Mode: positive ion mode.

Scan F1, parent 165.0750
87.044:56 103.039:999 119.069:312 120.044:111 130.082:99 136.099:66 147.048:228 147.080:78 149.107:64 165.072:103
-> Ion C6H13O5+, likely [M+H]+ of C6H12O5; structure open. It comes off at 35 s.
Peak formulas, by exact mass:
m/z 119.069 C5H11O3+
m/z 103.039 C4H7O3+
m/z 87.044 C4H7O2+

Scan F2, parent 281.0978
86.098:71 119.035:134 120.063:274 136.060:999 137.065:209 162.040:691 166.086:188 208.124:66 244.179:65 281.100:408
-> Ion C10H13N6O4+, likely [M+H]+ of C10H12N6O4; structure open. It comes off at 119 s.
Peak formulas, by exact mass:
m/z 281.100 precursor
m/z 162.040 C6H4N5O+
m/z 119.035 C5H3N4+
Possible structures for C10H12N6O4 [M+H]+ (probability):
3-hydroxy-2-(7H-purin-6-ylcarbamoylamino)butanoic acid, CC(O)C(NC(=O)Nc1ncnc2nc[nH]c12)C(=O)O: 31%
CC(O)C(NC(=O)Nc1ncnc2[nH]ncc12)C(=O)O: 3%
something else: 66%

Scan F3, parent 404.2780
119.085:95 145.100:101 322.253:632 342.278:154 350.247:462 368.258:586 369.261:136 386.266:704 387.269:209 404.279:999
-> Ion formula C24H38NO4+; adduct and structure open. Class: Steroids and steroid derivatives. It comes off at 296 s.
Peak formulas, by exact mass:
m/z 404.279 precursor
m/z 386.266 C24H36NO3+
m/z 368.258 C24H34NO2+
m/z 350.247 C24H32NO+
m/z 342.278 C23H36NO+
m/z 322.253 C23H32N+
m/z 145.100 C11H13+
m/z 119.085 C9H11+

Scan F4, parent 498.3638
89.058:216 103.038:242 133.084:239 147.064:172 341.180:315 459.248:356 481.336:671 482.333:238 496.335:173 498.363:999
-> Ion formula C24H52NO9+; adduct and structure open. Class: Carboxylic acids and derivatives. It comes off at 357 s.
Peak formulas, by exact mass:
m/z 498.363 precursor
m/z 482.333 C23H48NO9+
m/z 481.336 C24H49O9+
m/z 341.180 C14H29O9+
m/z 147.064 C6H11O4+
m/z 133.084 C6H13O3+
m/z 103.038 C4H7O3+
m/z 89.058 C4H9O2+

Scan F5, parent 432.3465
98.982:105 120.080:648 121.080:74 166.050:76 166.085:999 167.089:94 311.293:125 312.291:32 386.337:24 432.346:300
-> Level 3: C27H45NO3 | [M+H]+ | C(=O)(CCCCCCCCCCCCCCCCC)NC(Cc1ccccc1)C(=O)O or isomer Chain, branch and double-bond positions are not determined. It comes off at 482 s.
Peak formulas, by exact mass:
m/z 432.346 precursor
m/z 166.085 C9H12NO2+
m/z 120.080 C8H10N+

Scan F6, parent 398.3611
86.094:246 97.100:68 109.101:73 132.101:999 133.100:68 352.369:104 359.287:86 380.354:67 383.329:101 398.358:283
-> Ion C24H48NO3+, likely [M+H]+ of C24H47NO3; structure open. Class: Carboxylic acids and derivatives. It comes off at 484 s.
Peak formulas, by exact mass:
m/z 398.358 precursor
m/z 133.100 C10H13+
m/z 132.101 C6H14NO2+
m/z 109.101 C8H13+
m/z 97.100 C7H13+
Possible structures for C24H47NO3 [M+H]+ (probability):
4-methyl-2-(octadecanoylamino)pentanoic acid, CCCCCCCCCCCCCCCCCC(=O)NC(CC(C)C)C(=O)O: 21%
2-(octadecanoylamino)hexanoic acid, CCCCCCCCCCCCCCCCCC(=O)NC(CCCC)C(=O)O: 6%
something else: 73%

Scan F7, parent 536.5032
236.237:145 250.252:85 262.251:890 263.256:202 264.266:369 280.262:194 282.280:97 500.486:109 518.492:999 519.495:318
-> Fragments are those of a ceramide. Mass fits Cer 34:2;O2, C34H65NO3, as [M+H]+. Only the total of carbons and double bonds is known. It comes off at 564 s.
Peak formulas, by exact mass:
m/z 518.492 C34H64NO2+
m/z 280.262 C18H34NO+
m/z 264.266 C18H34N+
m/z 262.251 C18H32N+
m/z 250.252 C17H32N+
m/z 236.237 C16H30N+

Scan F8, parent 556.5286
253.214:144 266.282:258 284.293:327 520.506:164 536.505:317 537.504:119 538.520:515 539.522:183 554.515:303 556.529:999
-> Ion C34H70NO4+, likely [M+H]+ of C34H69NO4; structure open. Class: Sphingolipids. It comes off at 565 s.
Peak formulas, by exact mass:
m/z 556.529 precursor
m/z 538.520 C34H68NO3+
m/z 520.506 C34H66NO2+
m/z 284.293 C18H38NO+
m/z 266.282 C18H36N+
m/z 253.214 C16H29O2+

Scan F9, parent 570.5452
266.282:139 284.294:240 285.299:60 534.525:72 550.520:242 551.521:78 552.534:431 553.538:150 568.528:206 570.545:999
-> Ion C35H72NO4+, likely [M+H]+ of C35H71NO4; structure open. Class: Sphingolipids. It comes off at 574 s.
Peak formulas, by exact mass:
m/z 570.545 precursor
m/z 552.534 C35H70NO3+
m/z 534.525 C35H68NO2+
m/z 284.294 C18H38NO+
m/z 266.282 C18H36N+

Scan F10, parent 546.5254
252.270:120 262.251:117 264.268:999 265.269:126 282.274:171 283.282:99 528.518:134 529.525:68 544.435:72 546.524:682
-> Ion formula C36H68NO2+; adduct and structure open. Class: Sphingolipids. It comes off at 597 s.
Peak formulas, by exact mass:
m/z 546.524 precursor
m/z 264.268 C18H34N+
m/z 262.251 C18H32N+

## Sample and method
Organism: Homo sapiens
Instrument: maXis
Study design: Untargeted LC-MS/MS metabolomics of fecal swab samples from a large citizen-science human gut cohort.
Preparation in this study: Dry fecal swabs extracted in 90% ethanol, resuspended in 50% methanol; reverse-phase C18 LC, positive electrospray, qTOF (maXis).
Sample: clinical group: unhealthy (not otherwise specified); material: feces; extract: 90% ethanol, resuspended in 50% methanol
Project: AmericanGut3K dataset
